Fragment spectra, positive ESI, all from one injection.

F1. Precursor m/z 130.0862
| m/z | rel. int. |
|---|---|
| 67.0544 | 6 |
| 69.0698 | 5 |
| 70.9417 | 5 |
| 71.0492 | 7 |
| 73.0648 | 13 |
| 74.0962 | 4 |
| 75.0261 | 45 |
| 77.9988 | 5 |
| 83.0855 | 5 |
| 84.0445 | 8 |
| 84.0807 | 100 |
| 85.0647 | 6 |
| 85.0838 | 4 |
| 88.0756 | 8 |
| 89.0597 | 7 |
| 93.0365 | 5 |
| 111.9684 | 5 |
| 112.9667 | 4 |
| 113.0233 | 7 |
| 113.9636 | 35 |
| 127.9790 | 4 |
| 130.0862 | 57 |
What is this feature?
Ion C6H12NO2+, likely [M+H]+ of C6H11NO2; structure open. Estimated probability 0.97. RT 160 s.
Fragment ions: 130.0862 = precursor | 89.0597 = C4H9O2+ (loss of C2H3N) | 88.0756 = C4H10NO+ (loss of C2H2O) | 85.0647 = C5H9O+ (loss of CH3NO) | 84.0807 = C5H10N+ (loss of CH2O2) | 84.0445 = C4H6NO+ (loss of C2H6O) | 74.0962 = C4H12N+ (loss of C2O2) | 73.0648 = C4H9O+ (loss of C2H3NO) | 71.0492 = C4H7O+ (loss of C2H5NO) | 69.0698 = C5H9+ (loss of CH3NO2) | 67.0544 = C5H7+ (loss of CH5NO2)

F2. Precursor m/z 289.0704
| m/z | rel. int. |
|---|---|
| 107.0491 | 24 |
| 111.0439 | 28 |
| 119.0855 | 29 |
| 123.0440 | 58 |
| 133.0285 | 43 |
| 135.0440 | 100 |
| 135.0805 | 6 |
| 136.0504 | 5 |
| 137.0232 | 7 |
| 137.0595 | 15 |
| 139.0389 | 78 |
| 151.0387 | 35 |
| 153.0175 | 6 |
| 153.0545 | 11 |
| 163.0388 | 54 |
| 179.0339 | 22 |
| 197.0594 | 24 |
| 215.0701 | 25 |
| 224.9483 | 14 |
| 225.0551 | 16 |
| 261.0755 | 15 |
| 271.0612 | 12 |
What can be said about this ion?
Ion C15H13O6+, likely [M+H]+ of C15H12O6; structure open. Estimated probability 0.98. RT 160 s.
Fragment ions: 261.0755 = C14H13O5+ (loss of CO) | 225.0551 = C14H9O3+ (loss of CH2O2 + H2O) | 215.0701 = C13H11O3+ (loss of C2H2O3) | 197.0594 = C13H9O2+ (loss of C2H4O4) | 179.0339 = C9H7O4+ | 163.0388 = C9H7O3+ | 153.0545 = C8H9O3+ | 153.0175 = C7H5O4+ | 151.0387 = C8H7O3+ | 139.0389 = C7H7O3+ | 137.0595 = C8H9O2+ | 137.0232 = C7H5O3+ | 135.0440 = C8H7O2+ | 133.0285 = C8H5O2+ | 123.0440 = C7H7O2+ | 111.0439 = C6H7O2+ | 107.0491 = C7H7O+
Chance of each structure for C15H12O6 [M+H]+: 0.06 O=C1c2cc(O)c(O)cc2OCC1c1ccc(O)c(O)c1 (in silico) | 0.05 O=C1c2ccc(O)cc2OCC1c1cc(O)c(O)c(O)c1 | 0.03 O=C1c2cc(O)cc(O)c2OCC1c1ccc(O)c(O)c1 | 0.86 none of these

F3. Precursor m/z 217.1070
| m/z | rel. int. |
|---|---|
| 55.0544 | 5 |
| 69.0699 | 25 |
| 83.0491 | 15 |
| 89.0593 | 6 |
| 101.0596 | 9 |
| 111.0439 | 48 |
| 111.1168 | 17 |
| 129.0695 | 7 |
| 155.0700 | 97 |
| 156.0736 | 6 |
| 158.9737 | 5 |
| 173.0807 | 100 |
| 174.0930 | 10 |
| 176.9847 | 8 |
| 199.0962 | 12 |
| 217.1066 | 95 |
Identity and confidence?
The ion is C10H17O5+. Estimated probability 0.93. RT 162 s.
Fragment ions: 217.1066 = precursor | 199.0962 = C10H15O4+ (loss of H2O) | 173.0807 = C8H13O4+ (loss of C2H4O) | 155.0700 = C8H11O3+ (loss of C2H6O2) | 111.1168 = C8H15+ | 111.0439 = C6H7O2+ | 101.0596 = C5H9O2+ | 89.0593 = C4H9O2+ | 83.0491 = C5H7O+ | 69.0699 = C5H9+ | 55.0544 = C4H7+

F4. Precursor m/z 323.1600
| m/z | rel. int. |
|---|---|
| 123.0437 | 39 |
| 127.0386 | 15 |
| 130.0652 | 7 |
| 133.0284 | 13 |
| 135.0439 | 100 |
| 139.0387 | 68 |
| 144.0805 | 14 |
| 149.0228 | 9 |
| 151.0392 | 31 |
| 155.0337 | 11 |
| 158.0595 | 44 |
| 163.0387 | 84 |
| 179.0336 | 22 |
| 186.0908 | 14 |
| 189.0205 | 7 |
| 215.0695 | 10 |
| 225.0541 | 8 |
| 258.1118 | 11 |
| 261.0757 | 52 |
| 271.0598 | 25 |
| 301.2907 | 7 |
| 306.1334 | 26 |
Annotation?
Ion C16H23N2O5+, likely [M+NH4]+ of C16H19NO5; structure open. Estimated probability 0.83. RT 139 s.
Fragment ions: 306.1334 = C16H20NO5+ (loss of NH3) | 258.1118 = C15H16NO3+ (loss of CH7NO2) | 215.0695 = C13H11O3+ | 186.0908 = C12H12NO+ | 179.0336 = C9H7O4+ | 163.0387 = C9H7O3+ | 158.0595 = C10H8NO+ | 155.0337 = C7H7O4+ | 151.0392 = C8H7O3+ | 149.0228 = C8H5O3+ | 144.0805 = C10H10N+ | 139.0387 = C7H7O3+ | 135.0439 = C8H7O2+ | 133.0284 = C8H5O2+ | 130.0652 = C9H8N+ | 127.0386 = C6H7O3+ | 123.0437 = C7H7O2+

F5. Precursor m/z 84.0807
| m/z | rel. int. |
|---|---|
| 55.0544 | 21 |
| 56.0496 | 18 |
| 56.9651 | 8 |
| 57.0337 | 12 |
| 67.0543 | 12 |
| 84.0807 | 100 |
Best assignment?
The ion is C5H10N+. Estimated probability 1.00. RT 155 s.
Fragment ions: 84.0807 = precursor | 67.0543 = C5H7+ (loss of NH3) | 56.0496 = C3H6N+ (loss of C2H4) | 55.0544 = C4H7+ (loss of CH3N)

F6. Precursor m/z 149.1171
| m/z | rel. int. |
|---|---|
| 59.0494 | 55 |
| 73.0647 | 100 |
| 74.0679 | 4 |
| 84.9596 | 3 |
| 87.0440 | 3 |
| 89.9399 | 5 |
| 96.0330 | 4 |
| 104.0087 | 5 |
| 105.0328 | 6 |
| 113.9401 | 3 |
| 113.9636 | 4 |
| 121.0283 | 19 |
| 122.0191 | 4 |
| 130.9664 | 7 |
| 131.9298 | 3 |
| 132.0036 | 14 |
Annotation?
Ion C7H17O3+, likely [M+H]+ of C7H16O3; structure open. Likely class: Organooxygen compounds. Estimated probability 0.97. RT 158 s.
Fragment ions: 73.0647 = C4H9O+ (loss of C3H8O2) | 59.0494 = C3H7O+ (loss of C4H10O2)

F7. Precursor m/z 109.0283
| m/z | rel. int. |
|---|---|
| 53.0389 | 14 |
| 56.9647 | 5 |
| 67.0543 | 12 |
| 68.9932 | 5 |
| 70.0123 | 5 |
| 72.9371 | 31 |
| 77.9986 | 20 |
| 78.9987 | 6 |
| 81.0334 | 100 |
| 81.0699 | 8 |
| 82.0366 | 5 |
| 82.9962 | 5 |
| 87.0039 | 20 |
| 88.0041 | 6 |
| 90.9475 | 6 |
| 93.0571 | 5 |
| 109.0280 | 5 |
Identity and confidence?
The ion is C6H5O2+. Possibly formed in the source. Estimated probability 0.98. RT 140 s.
Fragment ions: 109.0280 = precursor | 81.0334 = C5H5O+ (loss of CO) | 53.0389 = C4H5+ (loss of C2O2)

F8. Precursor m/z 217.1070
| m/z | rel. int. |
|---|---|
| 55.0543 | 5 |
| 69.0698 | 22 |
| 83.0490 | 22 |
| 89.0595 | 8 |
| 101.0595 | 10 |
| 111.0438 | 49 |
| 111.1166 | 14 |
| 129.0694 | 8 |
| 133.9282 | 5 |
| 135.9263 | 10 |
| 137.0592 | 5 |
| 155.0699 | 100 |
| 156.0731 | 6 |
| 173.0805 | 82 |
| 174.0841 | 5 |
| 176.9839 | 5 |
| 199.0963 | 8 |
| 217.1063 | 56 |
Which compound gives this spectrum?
The ion is C10H17O5+. Estimated probability 0.99. RT 141 s.
Fragment ions: 217.1063 = precursor | 199.0963 = C10H15O4+ (loss of H2O) | 173.0805 = C8H13O4+ (loss of C2H4O) | 155.0699 = C8H11O3+ (loss of C2H6O2) | 137.0592 = C8H9O2+ (loss of C2H8O3) | 111.1166 = C8H15+ | 111.0438 = C6H7O2+ | 101.0595 = C5H9O2+ | 89.0595 = C4H9O2+ | 83.0490 = C5H7O+ | 69.0698 = C5H9+ | 55.0543 = C4H7+

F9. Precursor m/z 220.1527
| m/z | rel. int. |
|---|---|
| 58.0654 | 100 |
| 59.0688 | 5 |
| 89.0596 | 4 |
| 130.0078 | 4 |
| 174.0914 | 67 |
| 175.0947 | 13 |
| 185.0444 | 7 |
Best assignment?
Unassigned. RT 154 s.

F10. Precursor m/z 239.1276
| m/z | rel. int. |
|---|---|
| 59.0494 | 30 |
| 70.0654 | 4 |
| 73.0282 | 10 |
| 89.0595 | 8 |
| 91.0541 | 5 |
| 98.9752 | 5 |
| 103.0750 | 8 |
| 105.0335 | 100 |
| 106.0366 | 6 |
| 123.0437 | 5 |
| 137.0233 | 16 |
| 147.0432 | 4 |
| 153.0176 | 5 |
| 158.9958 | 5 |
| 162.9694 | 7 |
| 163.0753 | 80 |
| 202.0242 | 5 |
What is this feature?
Ion C13H19O4+, likely [M+H]+ of C13H18O4; structure open. Estimated probability 0.97. RT 152 s.
Fragment ions: 163.0753 = C10H11O2+ (loss of C3H8O2) | 153.0176 = C7H5O4+ (loss of C6H14) | 137.0233 = C7H5O3+ | 123.0437 = C7H7O2+ | 105.0335 = C7H5O+ | 103.0750 = C5H11O2+ | 91.0541 = C7H7+ | 89.0595 = C4H9O2+ | 73.0282 = C3H5O2+ | 59.0494 = C3H7O+
Chance of each structure for C13H18O4 [M+H]+: 0.14 2-[2-(2-methoxyethoxy)ethoxy]-1-phenylethanone, COCCOCCOCC(=O)c1ccccc1 | 0.09 1-(2-hydroxypropoxy)propan-2-yl benzoate, CC(O)COCC(C)OC(=O)c1ccccc1 | 0.77 none of these

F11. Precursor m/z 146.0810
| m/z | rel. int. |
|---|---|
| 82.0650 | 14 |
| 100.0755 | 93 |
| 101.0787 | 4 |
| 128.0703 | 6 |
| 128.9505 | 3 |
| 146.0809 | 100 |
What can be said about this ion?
Ion C6H12NO3+, likely [M+H]+ of C6H11NO3; structure open. Likely class: Carboxylic acids and derivatives. Estimated probability 0.98. RT 160 s.
Fragment ions: 146.0809 = precursor | 128.0703 = C6H10NO2+ (loss of H2O) | 100.0755 = C5H10NO+ (loss of CH2O2) | 82.0650 = C5H8N+ (loss of CH2O2 + H2O)
Chance of each structure for C6H11NO3 [M+H]+: 0.07 CN1CC(O)CC1C(=O)O | 0.06 O=C(O)C1CCC(O)CN1 | 0.87 none of these

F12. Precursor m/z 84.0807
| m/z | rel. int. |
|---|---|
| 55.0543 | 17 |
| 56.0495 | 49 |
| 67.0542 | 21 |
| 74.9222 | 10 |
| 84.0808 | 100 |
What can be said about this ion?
The ion is C5H10N+. Estimated probability 1.00. RT 145 s.
Fragment ions: 84.0808 = precursor | 67.0542 = C5H7+ (loss of NH3) | 56.0495 = C3H6N+ (loss of C2H4) | 55.0543 = C4H7+ (loss of CH3N)
Chance of each structure: 0.13 Prolinol, OCC1CCCN1 as [M+H-H2O]+ | 0.10 piperidin-3-ol, OC1CCCNC1 as [M+H-H2O]+ | 0.05 Tetrahydropyridine, C1=CNCCC1 as [M+H]+ | 0.72 none of these

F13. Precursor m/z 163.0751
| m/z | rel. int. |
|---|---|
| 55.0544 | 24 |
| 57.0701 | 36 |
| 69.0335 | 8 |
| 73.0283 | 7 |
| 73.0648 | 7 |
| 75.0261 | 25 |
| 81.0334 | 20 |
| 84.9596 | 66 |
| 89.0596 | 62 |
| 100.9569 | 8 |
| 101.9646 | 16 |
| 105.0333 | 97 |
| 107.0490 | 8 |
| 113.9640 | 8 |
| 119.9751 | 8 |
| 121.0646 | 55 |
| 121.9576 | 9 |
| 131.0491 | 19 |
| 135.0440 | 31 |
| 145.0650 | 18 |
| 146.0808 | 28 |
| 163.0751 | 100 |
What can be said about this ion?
The ion is C10H11O2+. Possibly formed in the source. Estimated probability 1.00. RT 166 s.
Fragment ions: 163.0751 = precursor | 145.0650 = C10H9O+ (loss of H2O) | 135.0440 = C8H7O2+ (loss of C2H4) | 131.0491 = C9H7O+ (loss of CH4O) | 121.0646 = C8H9O+ (loss of C2H2O) | 107.0490 = C7H7O+ (loss of C3H4O) | 105.0333 = C7H5O+ (loss of C3H6O) | 81.0334 = C5H5O+ (loss of C5H6O) | 73.0283 = C3H5O2+ (loss of C7H6) | 69.0335 = C4H5O+ (loss of C6H6O) | 55.0544 = C4H7+

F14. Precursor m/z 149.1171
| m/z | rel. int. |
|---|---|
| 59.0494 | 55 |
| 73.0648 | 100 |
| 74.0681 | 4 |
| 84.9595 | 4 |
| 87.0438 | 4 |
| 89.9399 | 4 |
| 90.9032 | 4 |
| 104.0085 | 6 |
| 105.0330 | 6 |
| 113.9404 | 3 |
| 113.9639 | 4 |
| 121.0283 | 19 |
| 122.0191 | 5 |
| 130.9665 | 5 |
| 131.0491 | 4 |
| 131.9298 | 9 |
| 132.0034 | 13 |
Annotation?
Ion C7H17O3+, likely [M+H]+ of C7H16O3; structure open. Likely class: Organooxygen compounds. Estimated probability 0.96. RT 146 s.
Fragment ions: 73.0648 = C4H9O+ (loss of C3H8O2) | 59.0494 = C3H7O+ (loss of C4H10O2)

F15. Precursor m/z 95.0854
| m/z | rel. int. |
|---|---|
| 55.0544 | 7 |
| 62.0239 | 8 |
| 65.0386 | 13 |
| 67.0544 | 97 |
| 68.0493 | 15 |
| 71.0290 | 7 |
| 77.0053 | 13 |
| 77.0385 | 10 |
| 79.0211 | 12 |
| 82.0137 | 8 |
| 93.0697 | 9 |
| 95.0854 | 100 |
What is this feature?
The ion is C7H11+. Estimated probability 1.00. RT 166 s.
Fragment ions: 95.0854 = precursor | 67.0544 = C5H7+ (loss of C2H4) | 65.0386 = C5H5+ (loss of C2H6) | 55.0544 = C4H7+ (loss of C3H4)

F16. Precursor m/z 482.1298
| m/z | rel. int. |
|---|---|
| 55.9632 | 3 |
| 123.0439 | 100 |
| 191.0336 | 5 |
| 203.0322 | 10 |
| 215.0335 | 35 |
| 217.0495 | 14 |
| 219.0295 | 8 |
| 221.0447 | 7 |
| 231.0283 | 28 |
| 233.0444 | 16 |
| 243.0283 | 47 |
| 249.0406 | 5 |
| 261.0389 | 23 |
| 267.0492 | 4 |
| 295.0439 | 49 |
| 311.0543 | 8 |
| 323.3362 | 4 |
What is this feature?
Ion C21H24NO12+, likely [M+NH4]+ of C21H20O12; structure open. Estimated probability 0.97. RT 162 s.
Fragment ions: 295.0439 = C13H11O8+ | 261.0389 = C13H9O6+ | 243.0283 = C13H7O5+ | 233.0444 = C12H9O5+ | 231.0283 = C12H7O5+ | 221.0447 = C11H9O5+ | 219.0295 = C11H7O5+ | 217.0495 = C12H9O4+ | 215.0335 = C12H7O4+ | 191.0336 = C10H7O4+ | 123.0439 = C7H7O2+

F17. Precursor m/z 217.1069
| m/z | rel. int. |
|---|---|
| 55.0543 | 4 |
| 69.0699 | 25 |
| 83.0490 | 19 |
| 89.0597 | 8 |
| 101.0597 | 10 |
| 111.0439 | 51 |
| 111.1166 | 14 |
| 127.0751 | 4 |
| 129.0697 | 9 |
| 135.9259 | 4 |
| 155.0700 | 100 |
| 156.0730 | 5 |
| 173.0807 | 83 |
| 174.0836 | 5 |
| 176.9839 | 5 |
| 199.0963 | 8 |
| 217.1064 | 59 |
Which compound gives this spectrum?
The ion is C10H17O5+. Estimated probability 0.99. RT 151 s.
Fragment ions: 217.1064 = precursor | 199.0963 = C10H15O4+ (loss of H2O) | 173.0807 = C8H13O4+ (loss of C2H4O) | 155.0700 = C8H11O3+ (loss of C2H6O2) | 127.0751 = C7H11O2+ (loss of C3H6O3) | 111.1166 = C8H15+ | 111.0439 = C6H7O2+ | 101.0597 = C5H9O2+ | 89.0597 = C4H9O2+ | 83.0490 = C5H7O+ | 69.0699 = C5H9+ | 55.0543 = C4H7+

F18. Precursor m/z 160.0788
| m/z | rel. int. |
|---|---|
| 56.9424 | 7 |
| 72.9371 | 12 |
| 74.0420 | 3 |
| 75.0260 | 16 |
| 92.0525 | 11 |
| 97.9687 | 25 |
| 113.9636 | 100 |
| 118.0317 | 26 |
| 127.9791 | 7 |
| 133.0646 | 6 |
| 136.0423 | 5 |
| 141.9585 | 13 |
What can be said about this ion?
No confident match or formula. RT 152 s.

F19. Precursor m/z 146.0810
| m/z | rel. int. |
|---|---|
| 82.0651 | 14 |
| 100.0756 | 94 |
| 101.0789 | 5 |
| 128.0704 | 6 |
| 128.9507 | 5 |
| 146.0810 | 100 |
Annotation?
Ion C6H12NO3+, likely [M+H]+ of C6H11NO3; structure open. Likely class: Carboxylic acids and derivatives. Estimated probability 0.98. RT 150 s.
Fragment ions: 146.0810 = precursor | 128.0704 = C6H10NO2+ (loss of H2O) | 100.0756 = C5H10NO+ (loss of CH2O2) | 82.0651 = C5H8N+ (loss of CH2O2 + H2O)
Chance of each structure for C6H11NO3 [M+H]+: 0.07 CN1CC(O)CC1C(=O)O | 0.06 O=C(O)C1CCC(O)CN1 | 0.87 none of these

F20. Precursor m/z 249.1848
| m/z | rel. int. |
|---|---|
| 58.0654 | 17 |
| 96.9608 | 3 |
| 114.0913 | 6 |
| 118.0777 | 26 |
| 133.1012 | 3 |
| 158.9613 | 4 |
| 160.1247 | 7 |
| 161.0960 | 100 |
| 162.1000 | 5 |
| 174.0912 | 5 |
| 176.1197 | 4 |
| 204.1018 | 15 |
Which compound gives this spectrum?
The ion is C16H25O2+. Possibly formed in the source. Estimated probability 0.98. RT 154 s.
Fragment ions: 161.0960 = C11H13O+ (loss of C5H12O) | 118.0777 = C9H10+•

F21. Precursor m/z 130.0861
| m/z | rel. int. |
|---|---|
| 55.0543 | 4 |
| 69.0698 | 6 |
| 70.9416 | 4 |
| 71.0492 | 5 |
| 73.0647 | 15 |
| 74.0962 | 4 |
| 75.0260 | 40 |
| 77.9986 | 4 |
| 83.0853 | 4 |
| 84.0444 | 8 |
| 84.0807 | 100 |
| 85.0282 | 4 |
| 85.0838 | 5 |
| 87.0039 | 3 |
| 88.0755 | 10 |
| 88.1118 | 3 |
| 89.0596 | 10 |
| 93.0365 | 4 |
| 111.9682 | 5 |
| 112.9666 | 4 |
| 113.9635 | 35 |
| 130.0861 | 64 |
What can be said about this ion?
Ion C6H12NO2+, likely [M+H]+ of C6H11NO2; structure open. Estimated probability 0.98. RT 138 s.
Fragment ions: 130.0861 = precursor | 89.0596 = C4H9O2+ (loss of C2H3N) | 88.0755 = C4H10NO+ (loss of C2H2O) | 85.0282 = C4H5O2+ (loss of C2H7N) | 84.0807 = C5H10N+ (loss of CH2O2) | 84.0444 = C4H6NO+ (loss of C2H6O) | 73.0647 = C4H9O+ (loss of C2H3NO) | 71.0492 = C4H7O+ (loss of C2H5NO) | 69.0698 = C5H9+ (loss of CH3NO2) | 55.0543 = C4H7+ (loss of C2H5NO2)

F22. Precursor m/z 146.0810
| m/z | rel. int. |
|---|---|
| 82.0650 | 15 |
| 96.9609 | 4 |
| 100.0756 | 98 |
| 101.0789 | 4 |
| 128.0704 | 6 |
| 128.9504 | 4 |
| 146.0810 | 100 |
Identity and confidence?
Ion C6H12NO3+, likely [M+H]+ of C6H11NO3; structure open. Likely class: Carboxylic acids and derivatives. Estimated probability 0.98. RT 139 s.
Fragment ions: 146.0810 = precursor | 128.0704 = C6H10NO2+ (loss of H2O) | 100.0756 = C5H10NO+ (loss of CH2O2) | 82.0650 = C5H8N+ (loss of CH2O2 + H2O)
Chance of each structure for C6H11NO3 [M+H]+: 0.07 CN1CC(O)CC1C(=O)O | 0.06 O=C(O)C1CCC(O)CN1 | 0.87 none of these

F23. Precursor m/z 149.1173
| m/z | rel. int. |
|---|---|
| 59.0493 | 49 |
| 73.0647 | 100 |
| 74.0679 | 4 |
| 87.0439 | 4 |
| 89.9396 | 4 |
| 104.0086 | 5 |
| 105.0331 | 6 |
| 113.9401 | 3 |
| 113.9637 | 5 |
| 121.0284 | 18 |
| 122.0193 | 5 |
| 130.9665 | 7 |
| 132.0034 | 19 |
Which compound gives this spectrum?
Ion C7H17O3+, likely [M+H]+ of C7H16O3; structure open. Likely class: Organooxygen compounds. Estimated probability 0.97. RT 169 s.
Fragment ions: 87.0439 = C4H7O2+ (loss of C3H10O) | 73.0647 = C4H9O+ (loss of C3H8O2) | 59.0493 = C3H7O+ (loss of C4H10O2)

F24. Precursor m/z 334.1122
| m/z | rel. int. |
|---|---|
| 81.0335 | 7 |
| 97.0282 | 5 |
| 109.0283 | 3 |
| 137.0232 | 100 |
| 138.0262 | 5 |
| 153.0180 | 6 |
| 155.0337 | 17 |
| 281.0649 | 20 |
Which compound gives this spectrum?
Ion C13H20NO9+, likely [M+NH4]+ of C13H16O9; structure open. Estimated probability 0.98. RT 136 s.
Fragment ions: 281.0649 = C13H13O7+ (loss of 2 H2O + NH3) | 155.0337 = C7H7O4+ | 153.0180 = C7H5O4+ | 137.0232 = C7H5O3+ | 97.0282 = C5H5O2+ | 81.0335 = C5H5O+

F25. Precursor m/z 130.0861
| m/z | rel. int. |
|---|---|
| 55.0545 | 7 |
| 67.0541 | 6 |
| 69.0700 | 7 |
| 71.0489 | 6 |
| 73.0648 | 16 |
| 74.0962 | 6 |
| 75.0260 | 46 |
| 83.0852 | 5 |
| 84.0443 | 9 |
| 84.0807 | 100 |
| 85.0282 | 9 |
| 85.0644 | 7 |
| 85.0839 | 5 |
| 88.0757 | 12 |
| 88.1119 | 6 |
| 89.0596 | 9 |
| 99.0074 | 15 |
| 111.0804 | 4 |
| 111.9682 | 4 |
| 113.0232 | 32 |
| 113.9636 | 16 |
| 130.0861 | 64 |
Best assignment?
Ion C6H12NO2+, likely [M+H]+ of C6H11NO2; structure open. Estimated probability 0.96. RT 149 s.
Fragment ions: 130.0861 = precursor | 89.0596 = C4H9O2+ (loss of C2H3N) | 88.0757 = C4H10NO+ (loss of C2H2O) | 85.0644 = C5H9O+ (loss of CH3NO) | 85.0282 = C4H5O2+ (loss of C2H7N) | 84.0807 = C5H10N+ (loss of CH2O2) | 84.0443 = C4H6NO+ (loss of C2H6O) | 74.0962 = C4H12N+ (loss of C2O2) | 73.0648 = C4H9O+ (loss of C2H3NO) | 71.0489 = C4H7O+ (loss of C2H5NO) | 69.0700 = C5H9+ (loss of CH3NO2) | 67.0541 = C5H7+ (loss of CH5NO2) | 55.0545 = C4H7+ (loss of C2H5NO2)

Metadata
Listed for the study as a whole: Aspergillaceae sp., Meruliaceae sp.
Instrument: Q Exactive Plus
Sample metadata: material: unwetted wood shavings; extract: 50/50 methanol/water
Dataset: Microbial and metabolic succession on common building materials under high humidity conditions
